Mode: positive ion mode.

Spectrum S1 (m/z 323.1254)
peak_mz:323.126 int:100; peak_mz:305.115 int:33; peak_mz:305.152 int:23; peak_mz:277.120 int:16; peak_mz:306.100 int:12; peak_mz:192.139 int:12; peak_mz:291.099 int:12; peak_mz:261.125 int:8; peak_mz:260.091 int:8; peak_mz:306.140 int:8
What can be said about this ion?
Peaks explained: 305.115 C15H17N2O5+, 277.120 C14H17N2O4+. Composition C15H19N2O6+; not identified further. Retention time: 3.1 min.

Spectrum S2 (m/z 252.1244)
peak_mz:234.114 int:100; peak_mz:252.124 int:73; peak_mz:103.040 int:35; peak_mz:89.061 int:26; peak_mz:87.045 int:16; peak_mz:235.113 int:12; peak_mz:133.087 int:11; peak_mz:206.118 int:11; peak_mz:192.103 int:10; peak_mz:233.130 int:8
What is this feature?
Likely formula C13H17NO4 ([M+H]+, ion C13H18NO4+). Retention time: 3.1 min.

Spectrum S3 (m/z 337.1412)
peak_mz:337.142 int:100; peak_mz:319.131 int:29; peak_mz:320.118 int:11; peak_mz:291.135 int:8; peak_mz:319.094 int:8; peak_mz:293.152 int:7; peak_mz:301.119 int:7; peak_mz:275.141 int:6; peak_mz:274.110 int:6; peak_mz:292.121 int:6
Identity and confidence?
Fragments: 319.131 C16H19N2O5+, 291.135 C15H19N2O4+. Composition C16H21N2O6+; not identified further. Retention time: 3.1 min.

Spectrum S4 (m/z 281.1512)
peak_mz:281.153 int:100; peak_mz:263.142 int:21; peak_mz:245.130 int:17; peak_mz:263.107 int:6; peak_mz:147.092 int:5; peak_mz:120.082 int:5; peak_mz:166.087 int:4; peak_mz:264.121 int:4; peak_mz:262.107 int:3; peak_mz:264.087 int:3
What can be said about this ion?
Likely formula C14H20N2O4 ([M+H]+, ion C14H21N2O4+). Retention time: 3.1 min.

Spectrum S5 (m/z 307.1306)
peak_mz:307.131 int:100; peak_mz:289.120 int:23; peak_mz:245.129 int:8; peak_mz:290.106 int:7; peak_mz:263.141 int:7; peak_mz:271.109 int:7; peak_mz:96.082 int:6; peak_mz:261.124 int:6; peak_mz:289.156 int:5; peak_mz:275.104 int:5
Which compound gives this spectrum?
Composition C15H19N2O5+; not identified further. Retention time: 3.1 min.

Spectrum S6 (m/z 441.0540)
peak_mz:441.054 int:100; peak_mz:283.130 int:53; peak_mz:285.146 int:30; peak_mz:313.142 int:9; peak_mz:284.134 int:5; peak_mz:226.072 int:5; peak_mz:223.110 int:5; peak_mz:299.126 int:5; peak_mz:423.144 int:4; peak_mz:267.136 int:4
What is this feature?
Unknown. Retention time: 3.2 min.

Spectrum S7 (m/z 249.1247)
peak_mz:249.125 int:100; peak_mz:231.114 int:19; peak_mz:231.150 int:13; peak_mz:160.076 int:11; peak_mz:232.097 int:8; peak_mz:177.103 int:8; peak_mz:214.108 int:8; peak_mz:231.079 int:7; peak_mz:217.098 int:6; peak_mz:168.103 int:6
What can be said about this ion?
Assigned ions: 232.097 C13H14NO3+, 231.114 C13H15N2O2+, 177.103 C10H13N2O+, 160.076 C10H10NO+. Likely formula C13H16N2O3 ([M+H]+, ion C13H17N2O3+). Retention time: 3.2 min.
Ranked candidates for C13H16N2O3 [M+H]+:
- CC(NCCc1c[nH]c2ccc(O)cc12)C(=O)O: 0.10
- none of these: 0.90

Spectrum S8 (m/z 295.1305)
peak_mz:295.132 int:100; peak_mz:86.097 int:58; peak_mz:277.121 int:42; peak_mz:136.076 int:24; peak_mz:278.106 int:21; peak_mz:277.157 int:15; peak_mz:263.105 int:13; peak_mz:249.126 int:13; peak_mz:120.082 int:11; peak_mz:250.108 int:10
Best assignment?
Composition C14H19N2O5+; not identified further. Retention time: 3.2 min.

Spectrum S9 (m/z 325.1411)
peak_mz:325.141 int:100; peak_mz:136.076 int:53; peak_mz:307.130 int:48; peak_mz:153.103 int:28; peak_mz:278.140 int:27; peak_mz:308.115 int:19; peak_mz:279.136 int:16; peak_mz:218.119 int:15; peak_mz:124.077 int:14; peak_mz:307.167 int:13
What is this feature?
Fragment formulas: 307.130 C15H19N2O5+, 136.076 C8H10NO+. Composition C15H21N2O6+; not identified further. Retention time: 3.2 min.

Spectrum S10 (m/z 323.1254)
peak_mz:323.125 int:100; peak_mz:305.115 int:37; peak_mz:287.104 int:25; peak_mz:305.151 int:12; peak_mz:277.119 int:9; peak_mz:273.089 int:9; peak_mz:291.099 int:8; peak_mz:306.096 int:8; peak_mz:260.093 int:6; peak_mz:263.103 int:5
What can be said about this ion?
Peaks explained: 305.115 C15H17N2O5+, 291.099 C14H15N2O5+, 287.104 C15H15N2O4+, 277.119 C14H17N2O4+, 273.089 C14H13N2O4+, 260.093 C14H14NO4+. Composition C15H19N2O6+; not identified further. Retention time: 3.3 min.

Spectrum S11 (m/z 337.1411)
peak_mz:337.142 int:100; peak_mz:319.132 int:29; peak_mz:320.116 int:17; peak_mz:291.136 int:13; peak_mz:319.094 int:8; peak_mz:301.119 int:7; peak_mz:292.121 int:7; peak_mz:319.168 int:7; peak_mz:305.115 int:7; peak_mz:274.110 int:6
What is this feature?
Assigned ions: 320.116 C16H18NO6+, 319.132 C16H19N2O5+, 301.119 C16H17N2O4+, 291.136 C15H19N2O4+. Composition C16H21N2O6+; not identified further. Retention time: 3.3 min.

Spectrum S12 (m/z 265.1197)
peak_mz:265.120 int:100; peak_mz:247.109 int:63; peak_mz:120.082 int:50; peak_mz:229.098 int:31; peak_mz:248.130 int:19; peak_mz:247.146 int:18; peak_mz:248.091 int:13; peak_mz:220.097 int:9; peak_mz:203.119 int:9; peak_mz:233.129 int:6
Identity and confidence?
Composition C13H17N2O4+; not identified further. Retention time: 3.3 min.

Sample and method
Source given for the study: environmental samples
Study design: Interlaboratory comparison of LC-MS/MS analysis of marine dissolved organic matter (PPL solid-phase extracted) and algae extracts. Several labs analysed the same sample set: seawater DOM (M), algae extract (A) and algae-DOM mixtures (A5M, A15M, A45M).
Run details: method: laboratory 12; extract: PPL solid-phase extraction; material: algae extract 45% in marine DOM
Title: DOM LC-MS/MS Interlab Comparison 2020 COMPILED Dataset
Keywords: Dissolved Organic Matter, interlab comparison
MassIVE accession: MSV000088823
